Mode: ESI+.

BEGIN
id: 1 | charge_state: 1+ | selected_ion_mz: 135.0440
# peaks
107.0492|999 C7H7O+ loss of CO
135.0442|418 C8H7O2+ precursor
96.9952|119
125.9610|112
72.9375|96
90.9478|77
107.9505|55
79.0545|46 C6H7+ loss of C2O2
117.9595|46
108.9582|46
94.9437|45
97.0076|39
93.9461|27
95.0494|27
76.9333|27
71.9296|26
112.9540|23
75.9357|22
END
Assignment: Ion formula C8H7O2+; adduct and structure open. Confidence 1.00. Observed at 428 s.
Structure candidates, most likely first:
  Mandelic acid, O=C(O)C(O)c1ccccc1 as [M+H-H2O]+ 0.09
  Phenoxyacetic acid, O=C(O)COc1ccccc1 as [M+H-H2O]+ 0.05
  4-hydroxyphenylacetic acid, O=C(O)Cc1ccc(O)cc1 as [M+H-H2O]+ 0.04
  2-Coumaranone, O=C1Cc2ccccc2O1 as [M+H]+ 0.04
  3-Hydroxyphenylacetic acid, O=C(O)Cc1cccc(O)c1 as [M+H-H2O]+ 0.03
  none of these 0.75

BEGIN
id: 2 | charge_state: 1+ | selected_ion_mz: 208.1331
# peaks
149.0597|999 C9H9O2+ loss of C3H9N
208.1331|558 C12H18NO2+ precursor
107.0492|266 C7H7O+
184.9561|163
203.9390|120
166.9460|115
184.9698|59
189.9616|57
105.0699|44 C8H9+
185.9269|42
186.9357|34
174.9852|28
202.9652|27
END
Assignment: Ion formula C12H18NO2+; adduct and structure open. Confidence 0.99. Observed at 432 s.
Structure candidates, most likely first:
  C[N+](C)(C)Cc1ccc(CC(=O)O)cc1 as [M]+ (in silico) 0.10
  Phenylalanine betaine, C[N+](C)(C)C(Cc1ccccc1)C(=O)[O-] as [M]+ 0.05
  none of these 0.85

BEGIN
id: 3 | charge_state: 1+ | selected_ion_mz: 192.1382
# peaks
192.1382|999 C12H18NO+ precursor
133.0648|943 C9H9O+ loss of C3H9N
105.0699|457 C8H9+ loss of C4H9NO
184.9558|89
166.9454|50
186.9529|24
169.1194|20
END
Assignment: Ion formula C12H18NO+; adduct and structure open. Confidence 1.00. Observed at 438 s.
Structure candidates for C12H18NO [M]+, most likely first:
  (4-acetylphenyl)methyl-trimethylazanium, CC(=O)c1ccc(C[N+](C)(C)C)cc1 0.41
  none of these 0.59

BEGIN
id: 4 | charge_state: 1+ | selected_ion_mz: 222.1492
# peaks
163.0753|999 C10H11O2+ loss of C3H9N
222.1485|862 C13H20NO2+ precursor
145.0650|412 C10H9O+ loss of C3H11NO
119.0491|239 C8H7O+
91.0543|214 C7H7+
117.0696|185 C9H9+
119.0853|150 C9H11+
178.1228|136 C11H16NO+ loss of C2H4O
135.0440|95 C8H7O2+ loss of C5H13N
133.0643|79 C9H9O+ loss of C4H11NO
163.0389|75
107.0494|75 C7H7O+
191.7798|47
213.0103|40
END
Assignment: Ion formula C13H20NO2+; adduct and structure open. Confidence 1.00. Observed at 446 s.

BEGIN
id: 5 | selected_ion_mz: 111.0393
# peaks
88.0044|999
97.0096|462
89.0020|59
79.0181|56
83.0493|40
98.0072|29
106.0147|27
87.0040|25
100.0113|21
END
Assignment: Unassigned. Observed at 465 s.

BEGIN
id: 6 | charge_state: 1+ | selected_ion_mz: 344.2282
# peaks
89.0598|999 C4H9O2+ (piece *CCOCCO)
133.0859|623 C6H13O3+ (piece *CCOCCOCCO)
327.2015|428 C14H31O8+ loss of NH3
177.1121|172 C8H17O4+ (piece *CCOCCOCCOCCO)
70.0655|94
112.0993|87
91.8655|73
293.6964|62
238.9923|56
142.1604|55
188.1925|55
135.1606|53
END
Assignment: heptaethylene glycol, OCCOCCOCCOCCOCCOCCOCCO; C14H30O8, [M+NH4]+. No standard was run. Confidence 0.93. Observed at 480 s.
Structure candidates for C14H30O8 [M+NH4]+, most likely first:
  heptaethylene glycol, OCCOCCOCCOCCOCCOCCOCCO 0.93
  none of these 0.07

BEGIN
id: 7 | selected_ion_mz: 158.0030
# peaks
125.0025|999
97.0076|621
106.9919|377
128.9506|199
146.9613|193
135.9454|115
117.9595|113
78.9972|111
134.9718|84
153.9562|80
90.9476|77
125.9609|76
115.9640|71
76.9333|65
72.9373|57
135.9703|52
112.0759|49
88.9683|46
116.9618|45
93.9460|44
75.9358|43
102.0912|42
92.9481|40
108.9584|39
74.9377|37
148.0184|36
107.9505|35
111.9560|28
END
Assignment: No annotation. Observed at 483 s.

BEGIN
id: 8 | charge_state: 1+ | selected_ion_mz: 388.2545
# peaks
89.0598|999 C4H9O2+ (piece *CCOCCO)
133.0860|567 C6H13O3+ (piece *CCOCCOCCO)
371.2275|261 C16H35O9+ loss of NH3
177.1121|207 C8H17O4+ (piece *CCOCCOCCOCCO)
107.0703|37
87.0442|36
283.1746|34
221.1377|26
327.2018|25
END
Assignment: Octaethylene glycol, OCCOCCOCCOCCOCCOCCOCCOCCO; C16H34O9, [M+NH4]+. No standard was run. Confidence 0.91. Observed at 484 s.
Structure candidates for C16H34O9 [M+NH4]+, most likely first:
  Octaethylene glycol, OCCOCCOCCOCCOCCOCCOCCOCCO 0.91
  none of these 0.09

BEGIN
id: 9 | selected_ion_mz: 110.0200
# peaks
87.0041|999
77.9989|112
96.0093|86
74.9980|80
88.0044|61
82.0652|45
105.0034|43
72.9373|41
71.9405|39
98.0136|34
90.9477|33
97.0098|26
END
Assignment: Unknown. Observed at 509 s.

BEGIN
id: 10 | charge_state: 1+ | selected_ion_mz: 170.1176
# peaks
107.0855|999 C8H11+ loss of CH5NO2
97.1012|962 C7H13+ loss of C2H3NO2
83.0857|740 C6H11+ loss of C3H5NO2
125.0961|726 C8H13O+ loss of CH3NO
146.9816|530
170.1173|440 C9H16NO2+ precursor
124.1118|431 C8H14N+ loss of CH2O2
79.0545|429 C6H7+ loss of C3H9NO2
135.0803|288 C9H11O+ loss of H2O + NH3
128.9710|234
142.1225|219 C8H16NO+ loss of CO
123.9657|215
93.0698|215 C7H9+ loss of C2H7NO2
86.0600|179 C4H8NO+ loss of C5H8O
105.9549|146
152.1072|144 C9H14NO+ loss of H2O
100.1121|135 C6H14N+ loss of C3H2O2
81.0700|133 C6H9+ loss of C3H7NO2
153.0907|123 C9H13O2+ loss of NH3
88.9526|96
82.0651|87 C5H8N+ loss of C4H8O2
100.0761|83 C5H10NO+ loss of C4H6O
111.0809|82 C7H11O+ loss of C2H5NO
91.0545|80 C7H7+ loss of C2H9NO2
83.0493|79 C5H7O+ loss of C4H9NO
119.9568|79
97.0075|77
109.0651|76 C7H9O+ loss of C2H7NO
END
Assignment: Ion formula C9H16NO2+; adduct and structure open. Confidence 1.00. Observed at 512 s.
Structure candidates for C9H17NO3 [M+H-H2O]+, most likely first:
  9-amino-9-oxononanoic acid, NC(=O)CCCCCCCC(=O)O 0.10
  none of these 0.90

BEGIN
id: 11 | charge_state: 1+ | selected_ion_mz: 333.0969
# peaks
267.0501|999 C12H11O7+ loss of C5H6
333.0956|315 C17H17O7+ precursor
181.0493|310 C9H9O4+
291.0500|103 C14H11O7+ loss of C3H6
247.0589|58
249.0390|57 C12H9O6+ loss of C5H8O
153.0545|42 C8H9O3+
86.0968|40
125.1063|40
197.1250|33
272.0498|32
130.0991|31
END
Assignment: Formula only (level 4): C17H16O7, [M+H]+. Observed at 532 s.

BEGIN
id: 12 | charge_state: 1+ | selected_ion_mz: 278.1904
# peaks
278.1901|999 C20H24N+ precursor
91.0542|698 C7H7+ benzyl/tropylium
105.0698|551 C8H9+
117.0697|497 C9H9+
233.1323|493 C18H17+ loss of C2H7N
191.0853|312 C15H11+ loss of C5H13N
218.1089|186 C17H14+•
84.0808|171 C5H10N+
155.0853|166 C12H11+
205.1010|161 C16H13+ (piece *C=C1c2ccccc2CCc2ccccc21)
179.0853|85 C14H11+ loss of C6H13N
129.0697|79 C10H9+
178.0775|77 C14H10+•
204.0932|62
203.0852|53
193.1009|39 C15H13+ loss of C5H11N
115.0542|32 C9H7+
141.0697|27 C11H9+
192.0931|24
207.1167|14 C16H15+ (piece *C=C1c2ccccc2CCc2ccccc21)
231.1168|14
END
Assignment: [M+H]+, C20H23N, c1cccc2c1CCc1ccccc1C2=CCCN(C)C, Amitriptyline [level 2]. Observed at 538 s.

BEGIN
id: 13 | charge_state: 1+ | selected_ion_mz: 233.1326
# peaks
233.1325|999 C18H17+ precursor
91.0543|457 C7H7+
105.0699|230 C8H9+
218.1091|192 C17H14+•
191.0856|178 C15H11+ loss of C3H6
117.0699|176 C9H9+
205.1012|123 C16H13+ loss of C2H4
155.0854|96 C12H11+ loss of C6H6
204.0933|64 C16H12+•
203.0855|50 C16H11+ loss of C2H6
178.0774|42
129.0697|25 C10H9+
141.0697|22 C11H9+ loss of C7H8
84.9599|20
231.1179|19
115.0543|17
103.0544|17
212.9500|16
192.0933|15
158.9281|14
217.1012|11
145.8150|11
194.9402|11
176.9383|11
153.0699|10
143.8448|9
114.1042|9
END
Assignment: Ion formula C18H17+; adduct and structure open. Confidence 1.00. Possibly an in-source product of scan 12. Observed at 540 s.

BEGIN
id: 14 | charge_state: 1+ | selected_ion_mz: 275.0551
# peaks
275.0551|999 C14H11O6+ precursor
247.0603|124 C13H11O5+ loss of CO
219.0646|122 C12H11O4+ loss of C2O2
191.0704|104 C11H11O3+ loss of C3O3
159.0910|27
211.8032|18
142.0729|17
END
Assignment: Ion formula C14H11O6+; adduct and structure open. Confidence 0.97. Observed at 546 s.
Structure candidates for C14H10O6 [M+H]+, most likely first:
  5,6-dimethoxy-3-(5-oxofuran-2-ylidene)-1-benzofuran-2-one, COc1cc2c(cc1OC)C(=C1C=CC(=O)O1)C(=O)O2 0.13
  3,4,9,10-tetrahydroxy-8-methylbenzo[c]chromen-6-one, Cc1cc2c(=O)oc3c(O)c(O)ccc3c2c(O)c1O 0.04
  none of these 0.83

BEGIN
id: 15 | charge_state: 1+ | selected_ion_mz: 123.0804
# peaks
79.0181|999 C5H3O+ loss of C3H8
88.0232|333
70.0129|274
123.0804|97 C8H11O+ precursor
100.0243|38
END
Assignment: C8H11O+; most likely C8H10O as [M+H]+. No structure assigned. Confidence 0.96. Observed at 548 s.

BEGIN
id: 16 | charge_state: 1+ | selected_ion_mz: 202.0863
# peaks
184.0757|999 C12H10NO+ loss of H2O
156.0808|526 C11H10N+ loss of CH2O2
202.0862|308 C12H12NO2+ precursor
129.0697|185 C10H9+ loss of C2H3NO2
197.0124|132
128.0617|51
137.9684|37
107.1234|35
90.1014|34
119.9571|30
END
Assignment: Ion C12H12NO2+; neutral C12H11NO2, RDBE 8; structure open. Observed at 565 s.

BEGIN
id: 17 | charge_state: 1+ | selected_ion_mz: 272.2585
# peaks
254.2479|999 C16H32NO+ loss of H2O
272.2586|321 C16H34NO2+ precursor
100.0757|246 C5H10NO+
86.0602|126 C4H8NO+
118.0862|27
END
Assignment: C16H34NO2+; most likely C16H33NO2 as [M+H]+. No structure assigned. Confidence 0.81. Observed at 566 s.
Structure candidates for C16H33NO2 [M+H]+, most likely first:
  CCCCCCCCCCCCN1CCOC(O)C1 (in silico) 0.11
  none of these 0.89

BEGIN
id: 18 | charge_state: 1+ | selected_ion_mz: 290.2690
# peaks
290.2689|999 C16H36NO3+ precursor
242.2478|418 C15H32NO+ loss of CH4O2
88.0757|226 C4H10NO+
74.0603|73 C3H8NO+
122.0811|67 C4H12NO3+
118.0864|41 C5H12NO2+
238.9896|34
272.2583|28 C16H34NO2+ loss of H2O
71.0858|23 C5H11+
85.1012|16
86.0601|12
220.9786|11
104.0709|8
END
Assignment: Best ion formula, uncertain: C16H36NO3+. Confidence 0.50. Observed at 567 s.
Structure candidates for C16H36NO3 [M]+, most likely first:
  dodecyl-hydroxy-bis(2-hydroxyethyl)azanium, CCCCCCCCCCCC[N+](O)(CCO)CCO 0.43
  none of these 0.57

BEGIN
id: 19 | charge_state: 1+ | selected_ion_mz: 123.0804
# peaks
79.0181|999 C5H3O+ loss of C3H8
88.0232|320
70.0129|285
123.0804|93 C8H11O+ precursor
100.0243|29
END
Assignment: C8H11O+; most likely C8H10O as [M+H]+. No structure assigned. Confidence 0.93. Observed at 569 s.
Structure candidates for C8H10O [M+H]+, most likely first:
  4-Methylbenzyl alcohol, Cc1ccc(CO)cc1 0.34
  none of these 0.66

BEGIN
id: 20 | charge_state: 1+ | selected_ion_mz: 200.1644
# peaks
81.0701|999 C6H9+
95.0856|903 C7H11+
128.9507|556
146.9613|503
85.0650|472 C5H9O+
117.9594|427
147.1165|318 C11H15+ loss of 2 H2O + NH3
135.9703|269
135.9455|238
165.1275|222 C11H17O+ loss of H2O + NH3
71.0495|179 C4H7O+
158.9616|158
105.0700|138 C8H9+ loss of C3H13NO2
153.9560|131
125.9613|124
76.9332|122
119.0855|106 C9H11+ loss of C2H11NO2
183.1376|101 C11H19O2+ loss of NH3
91.0542|94 C7H7+
72.9373|92
90.9480|82
88.9686|80
107.9508|80
194.9996|67
123.1169|64 C9H15+ loss of C2H7NO2
121.1018|61 C9H13+ loss of C2H9NO2
99.0804|58 C6H11O+
126.0908|57 C7H12NO+ loss of C4H10O
END
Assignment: Ion formula C11H22NO2+; adduct and structure open. Confidence 0.96. Observed at 578 s.

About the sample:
Mass spectrometer: Q Exactive
Run type: blank
Method: Q Exactive, Scherzo column
Title: Fungal symbiont annotation validation
Tags: Fungal symbiont
